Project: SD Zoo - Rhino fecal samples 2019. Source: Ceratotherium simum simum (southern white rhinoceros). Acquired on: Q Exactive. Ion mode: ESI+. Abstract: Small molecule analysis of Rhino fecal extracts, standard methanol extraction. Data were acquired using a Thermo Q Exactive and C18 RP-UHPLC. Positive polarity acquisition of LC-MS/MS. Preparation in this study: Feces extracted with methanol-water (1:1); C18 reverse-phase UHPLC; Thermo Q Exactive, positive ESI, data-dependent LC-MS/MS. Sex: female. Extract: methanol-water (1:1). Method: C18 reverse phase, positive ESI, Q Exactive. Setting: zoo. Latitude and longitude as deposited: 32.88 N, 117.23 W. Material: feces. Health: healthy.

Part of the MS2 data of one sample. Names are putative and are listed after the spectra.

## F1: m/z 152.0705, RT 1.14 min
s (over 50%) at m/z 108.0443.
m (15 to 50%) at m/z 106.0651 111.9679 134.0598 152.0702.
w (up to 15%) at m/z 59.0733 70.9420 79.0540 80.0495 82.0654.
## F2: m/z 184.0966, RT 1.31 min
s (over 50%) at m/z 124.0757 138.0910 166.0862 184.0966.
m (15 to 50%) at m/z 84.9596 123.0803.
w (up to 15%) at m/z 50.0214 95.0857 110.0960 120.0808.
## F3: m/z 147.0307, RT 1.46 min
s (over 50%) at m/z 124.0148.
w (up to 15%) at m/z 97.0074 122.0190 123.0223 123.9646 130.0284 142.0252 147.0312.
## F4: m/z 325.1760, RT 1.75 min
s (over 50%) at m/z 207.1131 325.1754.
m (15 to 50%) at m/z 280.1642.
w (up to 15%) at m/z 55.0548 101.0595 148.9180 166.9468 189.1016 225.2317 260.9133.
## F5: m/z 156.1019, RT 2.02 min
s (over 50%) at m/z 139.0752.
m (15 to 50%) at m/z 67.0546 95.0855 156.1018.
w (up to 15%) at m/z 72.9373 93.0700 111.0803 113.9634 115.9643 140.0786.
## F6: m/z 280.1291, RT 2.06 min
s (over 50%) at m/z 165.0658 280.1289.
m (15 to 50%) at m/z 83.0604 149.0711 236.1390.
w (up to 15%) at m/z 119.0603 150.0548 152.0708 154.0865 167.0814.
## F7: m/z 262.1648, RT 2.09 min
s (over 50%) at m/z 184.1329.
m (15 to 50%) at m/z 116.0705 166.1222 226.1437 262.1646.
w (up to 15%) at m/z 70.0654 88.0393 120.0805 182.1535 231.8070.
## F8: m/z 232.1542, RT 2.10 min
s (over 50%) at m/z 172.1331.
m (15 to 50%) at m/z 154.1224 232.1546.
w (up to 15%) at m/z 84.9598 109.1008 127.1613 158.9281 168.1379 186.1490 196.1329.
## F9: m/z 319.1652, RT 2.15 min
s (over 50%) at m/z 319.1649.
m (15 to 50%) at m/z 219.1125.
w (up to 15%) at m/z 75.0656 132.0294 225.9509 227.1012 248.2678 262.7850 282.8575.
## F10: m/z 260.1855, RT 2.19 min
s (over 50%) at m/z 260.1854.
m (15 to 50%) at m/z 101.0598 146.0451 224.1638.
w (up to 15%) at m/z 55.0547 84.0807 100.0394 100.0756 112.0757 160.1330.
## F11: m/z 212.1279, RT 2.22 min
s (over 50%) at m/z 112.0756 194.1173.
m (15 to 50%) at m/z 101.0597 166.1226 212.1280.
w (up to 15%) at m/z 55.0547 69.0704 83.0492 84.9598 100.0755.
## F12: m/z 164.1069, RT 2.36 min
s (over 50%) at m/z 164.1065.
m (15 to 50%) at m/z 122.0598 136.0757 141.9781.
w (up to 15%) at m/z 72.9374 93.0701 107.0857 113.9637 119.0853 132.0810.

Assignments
F1 (152.0705): The ion is C8H10NO2+. Possibly formed in the source. (p = 1.00).
Peak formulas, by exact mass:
- 79.0540 C6H7+
- 80.0495 C5H6N+
- 82.0654 C5H8N+
- 106.0651 C7H8N+
- 108.0443 C6H6NO+
- 134.0598 C8H8NO+
- 152.0702 C8H10NO2+ precursor
F2 (184.0966): The ion is C9H14NO3+.
Peak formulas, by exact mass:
- 95.0857 C7H11+
- 110.0960 C7H12N+
- 120.0808 C8H10N+
- 123.0803 C8H11O+
- 124.0757 C7H10NO+
- 138.0910 C8H12NO+
- 166.0862 C9H12NO2+
- 184.0966 C9H14NO3+ precursor
F3 (147.0307): No annotation.
F4 (325.1760): No annotation.
F5 (156.1019): The ion is C8H14NO2+.
Peak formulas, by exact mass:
- 67.0546 C5H7+
- 93.0700 C7H9+
- 95.0855 C7H11+
- 111.0803 C7H11O+
- 139.0752 C8H11O2+
- 156.1018 C8H14NO2+ precursor
F6 (280.1291): Best formula C13H17N3O4 as [M+H]+; not identified further.
Peak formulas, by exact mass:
- 83.0604 C4H7N2+
- 119.0603 C7H7N2+
- 149.0711 C8H9N2O+
- 150.0548 C8H8NO2+
- 152.0708 C8H10NO2+
- 154.0865 C8H12NO2+
- 165.0658 C8H9N2O2+
- 167.0814 C8H11N2O2+
- 236.1390 C12H18N3O2+
- 280.1289 C13H18N3O4+ precursor
F7 (262.1648): The ion is C12H24NO5+. (p = 1.00).
Peak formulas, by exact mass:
- 70.0654 C4H8N+
- 88.0393 C3H6NO2+
- 116.0705 C5H10NO2+
- 120.0805 C8H10N+
- 166.1222 C10H16NO+
- 182.1535 C11H20NO+
- 184.1329 C10H18NO2+
- 226.1437 C12H20NO3+
- 262.1646 C12H24NO5+ precursor
F8 (232.1542): The ion is C11H22NO4+.
Peak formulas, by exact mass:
- 109.1008 C8H13+
- 154.1224 C9H16NO+
- 168.1379 C10H18NO+
- 172.1331 C9H18NO2+
- 186.1490 C10H20NO2+
- 196.1329 C11H18NO2+
- 232.1546 C11H22NO4+ precursor
F9 (319.1652): No confident match or formula.
F10 (260.1855): The ion is C13H26NO4+.
Peak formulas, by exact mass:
- 55.0547 C4H7+
- 84.0807 C5H10N+
- 100.0394 C4H6NO2+
- 100.0756 C5H10NO+
- 101.0598 C5H9O2+
- 112.0757 C6H10NO+
- 146.0451 C5H8NO4+
- 160.1330 C8H18NO2+
- 224.1638 C13H22NO2+
- 260.1854 C13H26NO4+ precursor
F11 (212.1279): The ion is C11H18NO3+. (p = 1.00).
Peak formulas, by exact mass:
- 55.0547 C4H7+
- 69.0704 C5H9+
- 83.0492 C5H7O+
- 100.0755 C5H10NO+
- 101.0597 C5H9O2+
- 112.0756 C6H10NO+
- 166.1226 C10H16NO+
- 194.1173 C11H16NO2+
- 212.1280 C11H18NO3+ precursor
F12 (164.1069): The ion is C10H14NO+. (p = 0.93).
Peak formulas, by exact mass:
- 93.0701 C7H9+
- 107.0857 C8H11+
- 119.0853 C9H11+
- 122.0598 C7H8NO+
- 132.0810 C9H10N+
- 136.0757 C8H10NO+
- 164.1065 C10H14NO+ precursor
